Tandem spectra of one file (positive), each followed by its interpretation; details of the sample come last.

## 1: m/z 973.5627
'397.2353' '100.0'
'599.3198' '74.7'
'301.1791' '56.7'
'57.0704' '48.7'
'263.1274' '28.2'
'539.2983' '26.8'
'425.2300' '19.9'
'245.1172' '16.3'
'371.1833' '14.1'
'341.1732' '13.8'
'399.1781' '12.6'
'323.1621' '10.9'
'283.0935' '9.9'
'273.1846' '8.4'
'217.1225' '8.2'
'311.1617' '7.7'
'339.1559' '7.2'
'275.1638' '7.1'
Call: Not annotated. Retention 5.1 min.

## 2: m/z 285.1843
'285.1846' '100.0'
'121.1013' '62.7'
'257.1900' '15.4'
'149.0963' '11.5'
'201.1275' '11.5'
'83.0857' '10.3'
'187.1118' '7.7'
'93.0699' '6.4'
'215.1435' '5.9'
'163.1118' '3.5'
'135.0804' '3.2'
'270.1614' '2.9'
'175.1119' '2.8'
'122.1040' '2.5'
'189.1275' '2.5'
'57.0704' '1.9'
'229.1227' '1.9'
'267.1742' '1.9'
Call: The ion is C19H25O2+. Retention 4.8 min.
Fragment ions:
- m/z 83.0857 C6H11+
- m/z 93.0699 C7H9+
- m/z 121.1013 C9H13+
- m/z 135.0804 C9H11O+
- m/z 149.0963 C10H13O+
- m/z 163.1118 C11H15O+
- m/z 175.1119 C12H15O+
- m/z 187.1118 C13H15O+
- m/z 201.1275 C14H17O+
- m/z 215.1435 C15H19O+
- m/z 257.1900 C18H25O+
- m/z 285.1846 C19H25O2+ (precursor)

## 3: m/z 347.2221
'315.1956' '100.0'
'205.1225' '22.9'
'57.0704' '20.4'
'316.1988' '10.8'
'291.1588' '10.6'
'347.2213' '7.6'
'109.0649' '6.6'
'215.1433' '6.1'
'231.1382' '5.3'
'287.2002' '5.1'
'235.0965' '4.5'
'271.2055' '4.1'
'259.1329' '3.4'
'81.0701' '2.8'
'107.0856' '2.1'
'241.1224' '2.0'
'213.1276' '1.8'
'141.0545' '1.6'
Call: C21H31O4+; most likely C21H30O4 as [M+H]+. No structure assigned. Retention 4.7 min.
Fragment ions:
- m/z 57.0704 C4H9+
- m/z 109.0649 C7H9O+
- m/z 205.1225 C13H17O2+
- m/z 215.1433 C15H19O+
- m/z 231.1382 C15H19O2+
- m/z 235.0965 C13H15O4+
- m/z 271.2055 C19H27O+
- m/z 287.2002 C19H27O2+
- m/z 291.1588 C17H23O4+
- m/z 315.1956 C20H27O3+
- m/z 347.2213 C21H31O4+ (precursor)

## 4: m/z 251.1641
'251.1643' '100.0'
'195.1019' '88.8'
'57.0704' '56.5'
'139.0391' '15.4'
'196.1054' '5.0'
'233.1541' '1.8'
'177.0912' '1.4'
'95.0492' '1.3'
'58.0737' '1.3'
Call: C15H23O3+; most likely C15H22O3 as [M+H]+. No structure assigned. Class: Benzene and substituted derivatives. Retention 5.2 min.
Candidates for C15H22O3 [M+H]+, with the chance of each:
- 30% 3,5-Di-Tert-Butyl-4-Hydroxybenzoic Acid, CC(C)(C)c1cc(C(=O)O)cc(C(C)(C)C)c1O
- 70% not listed
Fragment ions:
- m/z 57.0704 C4H9+
- m/z 139.0391 C7H7O3+
- m/z 195.1019 C11H15O3+
- m/z 251.1643 C15H23O3+ (precursor)

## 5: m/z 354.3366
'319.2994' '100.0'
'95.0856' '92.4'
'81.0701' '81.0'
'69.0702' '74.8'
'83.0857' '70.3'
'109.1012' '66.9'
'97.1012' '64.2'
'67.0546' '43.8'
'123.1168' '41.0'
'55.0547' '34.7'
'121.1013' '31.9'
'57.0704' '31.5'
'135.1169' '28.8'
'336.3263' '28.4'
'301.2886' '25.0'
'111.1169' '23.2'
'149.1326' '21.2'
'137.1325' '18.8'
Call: The ion is C22H44NO2+. Retention 4.9 min.
Fragment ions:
- m/z 55.0547 C4H7+
- m/z 57.0704 C4H9+
- m/z 67.0546 C5H7+
- m/z 69.0702 C5H9+
- m/z 81.0701 C6H9+
- m/z 83.0857 C6H11+
- m/z 95.0856 C7H11+
- m/z 97.1012 C7H13+
- m/z 109.1012 C8H13+
- m/z 111.1169 C8H15+
- m/z 121.1013 C9H13+
- m/z 123.1168 C9H15+
- m/z 135.1169 C10H15+
- m/z 137.1325 C10H17+
- m/z 149.1326 C11H17+
- m/z 301.2886 C22H37+
- m/z 319.2994 C22H39O+
- m/z 336.3263 C22H42NO+

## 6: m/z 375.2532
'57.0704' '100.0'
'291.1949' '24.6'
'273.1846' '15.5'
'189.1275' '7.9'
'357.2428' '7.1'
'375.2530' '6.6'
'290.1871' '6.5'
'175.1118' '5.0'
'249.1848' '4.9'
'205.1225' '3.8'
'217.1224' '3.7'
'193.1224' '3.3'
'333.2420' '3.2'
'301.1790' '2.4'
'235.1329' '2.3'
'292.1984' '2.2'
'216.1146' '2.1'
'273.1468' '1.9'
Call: The ion is C23H35O4+. Retention 4.6 min.
Fragment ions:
- m/z 57.0704 C4H9+
- m/z 175.1118 C12H15O+
- m/z 189.1275 C13H17O+
- m/z 249.1848 C16H25O2+
- m/z 273.1846 C18H25O2+
- m/z 291.1949 C18H27O3+
- m/z 357.2428 C23H33O3+
- m/z 375.2530 C23H35O4+ (precursor)

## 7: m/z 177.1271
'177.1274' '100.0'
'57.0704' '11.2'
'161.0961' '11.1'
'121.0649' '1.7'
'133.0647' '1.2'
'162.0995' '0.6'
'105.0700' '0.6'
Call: C12H17O+; most likely C12H16O as [M+H]+. No structure assigned. Retention 5.0 min.
Candidates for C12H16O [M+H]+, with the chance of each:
- 46% 1-(4-tert-butylphenyl)ethanone, CC(=O)c1ccc(C(C)(C)C)cc1
- 4% 1-(4-butylphenyl)ethanone, CCCCc1ccc(C(C)=O)cc1
- 50% not listed
Fragment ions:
- m/z 57.0704 C4H9+
- m/z 105.0700 C8H9+
- m/z 121.0649 C8H9O+
- m/z 133.0647 C9H9O+
- m/z 161.0961 C11H13O+
- m/z 177.1274 C12H17O+ (precursor)

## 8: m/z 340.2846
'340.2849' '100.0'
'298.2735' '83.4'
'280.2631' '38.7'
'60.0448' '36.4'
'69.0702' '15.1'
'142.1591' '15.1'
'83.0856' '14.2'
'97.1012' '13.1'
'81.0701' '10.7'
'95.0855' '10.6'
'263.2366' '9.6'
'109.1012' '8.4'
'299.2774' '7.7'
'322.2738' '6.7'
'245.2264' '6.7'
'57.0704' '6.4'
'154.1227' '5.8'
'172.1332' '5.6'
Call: C20H38NO3+; most likely C20H37NO3 as [M+H]+. No structure assigned. Class: Fatty Acyls. Retention 5.0 min.
Fragment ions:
- m/z 57.0704 C4H9+
- m/z 60.0448 C2H6NO+
- m/z 69.0702 C5H9+
- m/z 81.0701 C6H9+
- m/z 83.0856 C6H11+
- m/z 95.0855 C7H11+
- m/z 97.1012 C7H13+
- m/z 109.1012 C8H13+
- m/z 142.1591 C9H20N+
- m/z 154.1227 C9H16NO+
- m/z 172.1332 C9H18NO2+
- m/z 245.2264 C18H29+
- m/z 263.2366 C18H31O+
- m/z 280.2631 C18H34NO+
- m/z 298.2735 C18H36NO2+
- m/z 322.2738 C20H36NO2+
- m/z 340.2849 C20H38NO3+ (precursor)

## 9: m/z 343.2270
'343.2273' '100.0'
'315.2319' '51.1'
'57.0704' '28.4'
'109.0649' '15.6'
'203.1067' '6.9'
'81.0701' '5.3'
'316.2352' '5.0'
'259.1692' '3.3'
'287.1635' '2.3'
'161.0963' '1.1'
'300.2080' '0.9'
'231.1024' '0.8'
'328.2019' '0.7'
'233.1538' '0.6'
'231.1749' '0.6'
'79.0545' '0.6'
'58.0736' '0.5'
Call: The ion is C22H31O3+. Retention 5.0 min.
Fragment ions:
- m/z 57.0704 C4H9+
- m/z 81.0701 C6H9+
- m/z 109.0649 C7H9O+
- m/z 203.1067 C13H15O2+
- m/z 259.1692 C17H23O2+
- m/z 287.1635 C18H23O3+
- m/z 315.2319 C21H31O2+
- m/z 343.2273 C22H31O3+ (precursor)

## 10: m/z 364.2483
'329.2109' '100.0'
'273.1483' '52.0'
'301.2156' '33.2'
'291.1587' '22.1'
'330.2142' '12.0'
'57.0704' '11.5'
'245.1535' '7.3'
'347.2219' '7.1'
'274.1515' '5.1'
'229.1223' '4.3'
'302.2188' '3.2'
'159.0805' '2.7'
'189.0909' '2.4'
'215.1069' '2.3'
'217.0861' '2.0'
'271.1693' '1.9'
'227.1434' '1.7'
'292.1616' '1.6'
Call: C21H34NO4+; most likely C21H30O4 as [M+NH4]+. No structure assigned. Retention 4.7 min.
Fragment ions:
- m/z 57.0704 C4H9+
- m/z 245.1535 C16H21O2+
- m/z 291.1587 C17H23O4+
- m/z 301.2156 C20H29O2+
- m/z 329.2109 C21H29O3+
- m/z 347.2219 C21H31O4+

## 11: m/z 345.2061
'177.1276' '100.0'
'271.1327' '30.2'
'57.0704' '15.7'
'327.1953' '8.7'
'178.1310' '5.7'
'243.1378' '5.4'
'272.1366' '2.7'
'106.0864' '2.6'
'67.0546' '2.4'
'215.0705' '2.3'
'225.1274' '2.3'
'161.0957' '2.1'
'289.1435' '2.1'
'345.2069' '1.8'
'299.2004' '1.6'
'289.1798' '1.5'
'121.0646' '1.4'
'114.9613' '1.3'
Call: The ion is C21H29O4+. Retention 4.9 min.
Fragment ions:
- m/z 57.0704 C4H9+
- m/z 177.1276 C12H17O+
- m/z 243.1378 C16H19O2+
- m/z 271.1327 C17H19O3+
- m/z 327.1953 C21H27O3+
- m/z 345.2069 C21H29O4+ (precursor)

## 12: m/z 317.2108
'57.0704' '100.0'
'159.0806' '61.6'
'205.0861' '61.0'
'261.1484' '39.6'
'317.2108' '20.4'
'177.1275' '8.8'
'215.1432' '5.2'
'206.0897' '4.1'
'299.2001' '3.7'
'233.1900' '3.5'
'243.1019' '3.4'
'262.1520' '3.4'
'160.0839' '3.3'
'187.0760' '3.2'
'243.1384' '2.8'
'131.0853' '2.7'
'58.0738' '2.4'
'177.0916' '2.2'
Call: The ion is C20H29O3+. Retention 5.2 min.
Fragment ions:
- m/z 57.0704 C4H9+
- m/z 159.0806 C11H11O+
- m/z 177.1275 C12H17O+
- m/z 205.0861 C12H13O3+
- m/z 215.1432 C15H19O+
- m/z 261.1484 C16H21O3+
- m/z 317.2108 C20H29O3+ (precursor)

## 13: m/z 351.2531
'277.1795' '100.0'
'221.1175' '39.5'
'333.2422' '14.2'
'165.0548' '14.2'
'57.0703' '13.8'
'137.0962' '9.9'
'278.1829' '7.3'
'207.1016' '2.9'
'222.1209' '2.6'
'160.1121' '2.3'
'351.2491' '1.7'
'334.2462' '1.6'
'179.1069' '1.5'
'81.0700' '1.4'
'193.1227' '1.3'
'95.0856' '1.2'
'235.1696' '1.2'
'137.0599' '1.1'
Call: The ion is C21H35O4+. Retention 4.8 min.
Fragment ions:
- m/z 57.0703 C4H9+
- m/z 137.0962 C9H13O+
- m/z 165.0548 C9H9O3+
- m/z 221.1175 C13H17O3+
- m/z 277.1795 C17H25O3+
- m/z 333.2422 C21H33O3+

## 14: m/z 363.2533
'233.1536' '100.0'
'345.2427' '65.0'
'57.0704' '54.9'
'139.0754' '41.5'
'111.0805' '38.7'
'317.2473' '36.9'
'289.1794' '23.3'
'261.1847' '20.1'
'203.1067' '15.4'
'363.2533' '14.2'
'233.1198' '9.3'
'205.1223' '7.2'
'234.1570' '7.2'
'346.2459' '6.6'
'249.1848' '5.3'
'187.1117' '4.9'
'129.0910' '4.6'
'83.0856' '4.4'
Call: The ion is C22H35O4+. Retention 4.6 min.
Fragment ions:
- m/z 57.0704 C4H9+
- m/z 83.0856 C6H11+
- m/z 111.0805 C7H11O+
- m/z 129.0910 C7H13O2+
- m/z 139.0754 C8H11O2+
- m/z 187.1117 C13H15O+
- m/z 203.1067 C13H15O2+
- m/z 205.1223 C13H17O2+
- m/z 233.1536 C15H21O2+
- m/z 249.1848 C16H25O2+
- m/z 261.1847 C17H25O2+
- m/z 289.1794 C18H25O3+
- m/z 317.2473 C21H33O2+
- m/z 345.2427 C22H33O3+
- m/z 363.2533 C22H35O4+ (precursor)

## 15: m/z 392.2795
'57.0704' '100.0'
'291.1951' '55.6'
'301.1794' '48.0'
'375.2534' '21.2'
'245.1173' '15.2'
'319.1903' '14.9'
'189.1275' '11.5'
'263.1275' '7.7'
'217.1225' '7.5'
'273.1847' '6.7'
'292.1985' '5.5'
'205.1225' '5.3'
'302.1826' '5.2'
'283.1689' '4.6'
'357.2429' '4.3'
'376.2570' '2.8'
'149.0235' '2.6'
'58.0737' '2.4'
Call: C23H38NO4+; most likely C23H34O4 as [M+NH4]+. No structure assigned. Retention 4.7 min.
Fragment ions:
- m/z 57.0704 C4H9+
- m/z 189.1275 C13H17O+
- m/z 205.1225 C13H17O2+
- m/z 217.1225 C14H17O2+
- m/z 263.1275 C15H19O4+
- m/z 273.1847 C18H25O2+
- m/z 291.1951 C18H27O3+
- m/z 319.1903 C19H27O4+
- m/z 357.2429 C23H33O3+
- m/z 375.2534 C23H35O4+

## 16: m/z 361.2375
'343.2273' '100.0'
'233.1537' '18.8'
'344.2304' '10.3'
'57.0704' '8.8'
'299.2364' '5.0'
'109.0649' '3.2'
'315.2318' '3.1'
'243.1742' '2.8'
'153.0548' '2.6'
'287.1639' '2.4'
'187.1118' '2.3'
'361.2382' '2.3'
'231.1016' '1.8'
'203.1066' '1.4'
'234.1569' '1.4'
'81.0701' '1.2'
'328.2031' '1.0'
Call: C22H33O4+; most likely C22H32O4 as [M+H]+. No structure assigned. Retention 4.6 min.
Fragment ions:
- m/z 57.0704 C4H9+
- m/z 233.1537 C15H21O2+
- m/z 299.2364 C21H31O+
- m/z 343.2273 C22H31O3+
- m/z 361.2382 C22H33O4+ (precursor)

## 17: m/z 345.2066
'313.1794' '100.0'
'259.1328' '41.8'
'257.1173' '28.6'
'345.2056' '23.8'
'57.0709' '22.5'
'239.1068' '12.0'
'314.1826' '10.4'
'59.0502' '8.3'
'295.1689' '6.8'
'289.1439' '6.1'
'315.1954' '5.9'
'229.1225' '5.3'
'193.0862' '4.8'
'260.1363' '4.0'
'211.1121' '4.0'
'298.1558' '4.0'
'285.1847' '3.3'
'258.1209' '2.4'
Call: The ion is C21H29O4+. Retention 5.3 min.
Fragment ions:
- m/z 57.0709 C4H9+
- m/z 59.0502 C3H7O+
- m/z 193.0862 C11H13O3+
- m/z 211.1121 C15H15O+
- m/z 229.1225 C15H17O2+
- m/z 257.1173 C16H17O3+
- m/z 259.1328 C16H19O3+
- m/z 289.1439 C17H21O4+
- m/z 295.1689 C20H23O2+
- m/z 313.1794 C20H25O3+
- m/z 315.1954 C20H27O3+
- m/z 345.2056 C21H29O4+ (precursor)

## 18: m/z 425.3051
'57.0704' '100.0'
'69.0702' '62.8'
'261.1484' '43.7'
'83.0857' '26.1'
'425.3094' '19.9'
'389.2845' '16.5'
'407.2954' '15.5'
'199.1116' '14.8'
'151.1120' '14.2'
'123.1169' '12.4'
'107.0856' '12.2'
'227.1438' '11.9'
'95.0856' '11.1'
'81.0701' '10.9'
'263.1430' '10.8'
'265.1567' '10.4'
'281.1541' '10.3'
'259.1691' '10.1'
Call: Ion formula probably C28H41O3+. Retention 5.0 min.
Fragment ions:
- m/z 57.0704 C4H9+
- m/z 69.0702 C5H9+
- m/z 81.0701 C6H9+
- m/z 83.0857 C6H11+
- m/z 95.0856 C7H11+
- m/z 107.0856 C8H11+
- m/z 123.1169 C9H15+
- m/z 151.1120 C10H15O+
- m/z 199.1116 C14H15O+
- m/z 227.1438 C16H19O+
- m/z 259.1691 C17H23O2+
- m/z 261.1484 C16H21O3+
- m/z 281.1541 C19H21O2+
- m/z 389.2845 C28H37O+
- m/z 407.2954 C28H39O2+
- m/z 425.3094 C28H41O3+ (precursor)

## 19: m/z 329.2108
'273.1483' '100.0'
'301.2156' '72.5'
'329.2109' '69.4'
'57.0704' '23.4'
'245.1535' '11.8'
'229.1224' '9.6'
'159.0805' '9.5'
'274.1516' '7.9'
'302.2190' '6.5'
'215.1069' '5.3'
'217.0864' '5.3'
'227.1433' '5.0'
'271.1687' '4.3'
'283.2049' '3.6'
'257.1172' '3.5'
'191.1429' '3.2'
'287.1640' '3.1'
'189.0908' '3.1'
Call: The ion is C21H29O3+. Retention 4.7 min.
Fragment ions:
- m/z 57.0704 C4H9+
- m/z 159.0805 C11H11O+
- m/z 215.1069 C14H15O2+
- m/z 217.0864 C13H13O3+
- m/z 227.1433 C16H19O+
- m/z 229.1224 C15H17O2+
- m/z 245.1535 C16H21O2+
- m/z 271.1687 C18H23O2+
- m/z 273.1483 C17H21O3+
- m/z 301.2156 C20H29O2+
- m/z 329.2109 C21H29O3+ (precursor)

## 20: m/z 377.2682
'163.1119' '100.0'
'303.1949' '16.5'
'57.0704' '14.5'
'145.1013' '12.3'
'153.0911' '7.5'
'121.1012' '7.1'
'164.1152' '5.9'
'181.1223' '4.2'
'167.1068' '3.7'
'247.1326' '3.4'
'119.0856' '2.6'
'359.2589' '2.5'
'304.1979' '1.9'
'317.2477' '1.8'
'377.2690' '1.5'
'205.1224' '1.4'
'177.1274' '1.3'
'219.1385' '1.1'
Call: The ion is C23H37O4+. Retention 5.0 min.
Fragment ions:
- m/z 57.0704 C4H9+
- m/z 121.1012 C9H13+
- m/z 145.1013 C11H13+
- m/z 153.0911 C9H13O2+
- m/z 163.1119 C11H15O+
- m/z 181.1223 C11H17O2+
- m/z 303.1949 C19H27O3+
- m/z 377.2690 C23H37O4+ (precursor)

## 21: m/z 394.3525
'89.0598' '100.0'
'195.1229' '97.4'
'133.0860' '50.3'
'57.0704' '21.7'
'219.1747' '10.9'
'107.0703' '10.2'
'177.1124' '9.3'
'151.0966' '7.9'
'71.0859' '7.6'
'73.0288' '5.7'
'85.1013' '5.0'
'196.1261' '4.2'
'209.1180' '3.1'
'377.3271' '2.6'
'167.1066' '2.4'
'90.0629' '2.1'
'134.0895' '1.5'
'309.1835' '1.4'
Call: C21H48NO5+; most likely C21H44O5 as [M+NH4]+. No structure assigned. Class: Organooxygen compounds. Retention 5.1 min.
Candidates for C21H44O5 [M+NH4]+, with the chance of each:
- 30% 2-[2-[2-(2-tridecoxyethoxy)ethoxy]ethoxy]ethanol, CCCCCCCCCCCCCOCCOCCOCCOCCO
- 5% 2-[2-[2-[2-(11-methyldodecoxy)ethoxy]ethoxy]ethoxy]ethanol, CC(C)CCCCCCCCCCOCCOCCOCCOCCO
- 65% not listed
Fragment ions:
- m/z 57.0704 C4H9+
- m/z 71.0859 C5H11+
- m/z 73.0288 C3H5O2+
- m/z 85.1013 C6H13+
- m/z 107.0703 C4H11O3+
- m/z 151.0966 C6H15O4+
- m/z 195.1229 C8H19O5+

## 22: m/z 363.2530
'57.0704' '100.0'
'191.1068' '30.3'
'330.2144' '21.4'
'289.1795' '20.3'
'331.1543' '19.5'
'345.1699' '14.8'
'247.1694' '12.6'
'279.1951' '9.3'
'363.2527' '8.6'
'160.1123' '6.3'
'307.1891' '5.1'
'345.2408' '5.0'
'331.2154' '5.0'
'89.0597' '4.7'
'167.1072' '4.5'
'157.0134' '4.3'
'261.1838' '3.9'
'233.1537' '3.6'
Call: The ion is C22H35O4+. Retention 4.9 min.
Fragment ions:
- m/z 57.0704 C4H9+
- m/z 167.1072 C10H15O2+
- m/z 191.1068 C12H15O2+
- m/z 247.1694 C16H23O2+
- m/z 279.1951 C17H27O3+
- m/z 289.1795 C18H25O3+
- m/z 307.1891 C18H27O4+
- m/z 345.2408 C22H33O3+
- m/z 363.2527 C22H35O4+ (precursor)

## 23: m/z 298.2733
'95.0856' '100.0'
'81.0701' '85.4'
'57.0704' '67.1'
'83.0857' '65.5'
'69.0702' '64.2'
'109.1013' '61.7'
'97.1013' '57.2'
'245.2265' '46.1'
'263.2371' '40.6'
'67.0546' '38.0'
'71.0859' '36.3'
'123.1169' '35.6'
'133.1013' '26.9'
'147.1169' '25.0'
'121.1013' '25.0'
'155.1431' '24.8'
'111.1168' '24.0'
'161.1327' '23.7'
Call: The ion is C18H36NO2+. Retention 4.6 min.
Fragment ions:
- m/z 57.0704 C4H9+
- m/z 67.0546 C5H7+
- m/z 69.0702 C5H9+
- m/z 71.0859 C5H11+
- m/z 81.0701 C6H9+
- m/z 83.0857 C6H11+
- m/z 95.0856 C7H11+
- m/z 97.1013 C7H13+
- m/z 109.1013 C8H13+
- m/z 111.1168 C8H15+
- m/z 121.1013 C9H13+
- m/z 123.1169 C9H15+
- m/z 133.1013 C10H13+
- m/z 147.1169 C11H15+
- m/z 155.1431 C10H19O+
- m/z 161.1327 C12H17+
- m/z 245.2265 C18H29+
- m/z 263.2371 C18H31O+

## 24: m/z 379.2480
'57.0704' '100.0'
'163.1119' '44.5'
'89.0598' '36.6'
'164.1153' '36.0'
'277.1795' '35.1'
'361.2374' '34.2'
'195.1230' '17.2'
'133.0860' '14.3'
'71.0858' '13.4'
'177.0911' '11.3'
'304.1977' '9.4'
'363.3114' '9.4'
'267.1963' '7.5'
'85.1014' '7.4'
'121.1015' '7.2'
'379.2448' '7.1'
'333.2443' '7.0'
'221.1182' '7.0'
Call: The ion is C22H35O5+. Retention 4.9 min.
Fragment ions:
- m/z 57.0704 C4H9+
- m/z 71.0858 C5H11+
- m/z 85.1014 C6H13+
- m/z 121.1015 C9H13+
- m/z 163.1119 C11H15O+
- m/z 177.0911 C11H13O2+
- m/z 195.1230 C8H19O5+
- m/z 221.1182 C13H17O3+
- m/z 267.1963 C16H27O3+
- m/z 277.1795 C17H25O3+
- m/z 333.2443 C21H33O3+
- m/z 361.2374 C22H33O4+
- m/z 379.2448 C22H35O5+ (precursor)

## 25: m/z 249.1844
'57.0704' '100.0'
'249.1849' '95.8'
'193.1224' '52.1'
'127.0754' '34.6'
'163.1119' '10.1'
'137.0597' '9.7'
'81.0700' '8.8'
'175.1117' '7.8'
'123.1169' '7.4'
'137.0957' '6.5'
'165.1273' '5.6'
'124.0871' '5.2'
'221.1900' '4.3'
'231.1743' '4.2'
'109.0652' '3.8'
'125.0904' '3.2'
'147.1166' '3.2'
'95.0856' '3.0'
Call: The ion is C16H25O2+. Retention 5.0 min.
Fragment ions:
- m/z 57.0704 C4H9+
- m/z 81.0700 C6H9+
- m/z 123.1169 C9H15+
- m/z 127.0754 C7H11O2+
- m/z 137.0597 C8H9O2+
- m/z 137.0957 C9H13O+
- m/z 163.1119 C11H15O+
- m/z 165.1273 C11H17O+
- m/z 175.1117 C12H15O+
- m/z 193.1224 C12H17O2+
- m/z 221.1900 C15H25O+
- m/z 231.1743 C16H23O+
- m/z 249.1849 C16H25O2+ (precursor)

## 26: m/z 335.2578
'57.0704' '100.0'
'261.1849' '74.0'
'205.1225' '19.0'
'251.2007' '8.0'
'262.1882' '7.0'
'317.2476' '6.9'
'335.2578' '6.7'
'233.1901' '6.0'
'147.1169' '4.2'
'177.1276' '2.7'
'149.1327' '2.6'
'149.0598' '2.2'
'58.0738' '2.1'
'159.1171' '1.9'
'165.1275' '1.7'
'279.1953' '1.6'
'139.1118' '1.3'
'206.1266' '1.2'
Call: The ion is C21H35O3+. Retention 4.7 min.
Fragment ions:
- m/z 57.0704 C4H9+
- m/z 147.1169 C11H15+
- m/z 205.1225 C13H17O2+
- m/z 233.1901 C16H25O+
- m/z 251.2007 C16H27O2+
- m/z 261.1849 C17H25O2+
- m/z 317.2476 C21H33O2+
- m/z 335.2578 C21H35O3+ (precursor)

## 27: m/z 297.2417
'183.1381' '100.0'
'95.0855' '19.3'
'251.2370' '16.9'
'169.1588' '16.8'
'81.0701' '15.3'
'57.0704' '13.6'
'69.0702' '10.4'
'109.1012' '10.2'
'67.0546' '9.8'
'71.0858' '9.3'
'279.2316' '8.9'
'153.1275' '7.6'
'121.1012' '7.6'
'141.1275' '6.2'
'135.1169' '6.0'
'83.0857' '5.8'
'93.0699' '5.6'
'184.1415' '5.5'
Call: The ion is C18H33O3+. Retention 4.7 min.
Fragment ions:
- m/z 57.0704 C4H9+
- m/z 67.0546 C5H7+
- m/z 69.0702 C5H9+
- m/z 71.0858 C5H11+
- m/z 81.0701 C6H9+
- m/z 83.0857 C6H11+
- m/z 93.0699 C7H9+
- m/z 95.0855 C7H11+
- m/z 109.1012 C8H13+
- m/z 121.1012 C9H13+
- m/z 135.1169 C10H15+
- m/z 141.1275 C9H17O+
- m/z 153.1275 C10H17O+
- m/z 169.1588 C11H21O+
- m/z 183.1381 C11H19O2+
- m/z 251.2370 C17H31O+
- m/z 279.2316 C18H31O2+

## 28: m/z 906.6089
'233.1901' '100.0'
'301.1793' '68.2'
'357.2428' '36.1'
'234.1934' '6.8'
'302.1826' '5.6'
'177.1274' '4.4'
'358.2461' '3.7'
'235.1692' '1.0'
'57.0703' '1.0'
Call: No annotation. Retention 4.9 min.

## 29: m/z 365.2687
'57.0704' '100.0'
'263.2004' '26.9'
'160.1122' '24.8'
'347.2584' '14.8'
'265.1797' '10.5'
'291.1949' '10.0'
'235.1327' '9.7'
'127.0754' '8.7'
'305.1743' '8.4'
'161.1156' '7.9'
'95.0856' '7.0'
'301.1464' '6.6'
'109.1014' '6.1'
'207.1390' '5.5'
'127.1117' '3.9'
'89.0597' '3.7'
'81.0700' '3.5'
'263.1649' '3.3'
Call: The ion is C22H37O4+. Retention 5.2 min.
Fragment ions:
- m/z 57.0704 C4H9+
- m/z 95.0856 C7H11+
- m/z 109.1014 C8H13+
- m/z 127.0754 C7H11O2+
- m/z 207.1390 C13H19O2+
- m/z 235.1327 C14H19O3+
- m/z 263.2004 C17H27O2+
- m/z 265.1797 C16H25O3+
- m/z 291.1949 C18H27O3+
- m/z 347.2584 C22H35O3+

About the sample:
Source given for the study: environmental samples
MS platform: Q Exactive
Preparation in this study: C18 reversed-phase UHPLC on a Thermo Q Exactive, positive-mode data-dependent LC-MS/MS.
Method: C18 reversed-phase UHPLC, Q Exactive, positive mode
Data set: EMP 500 Metabolomics
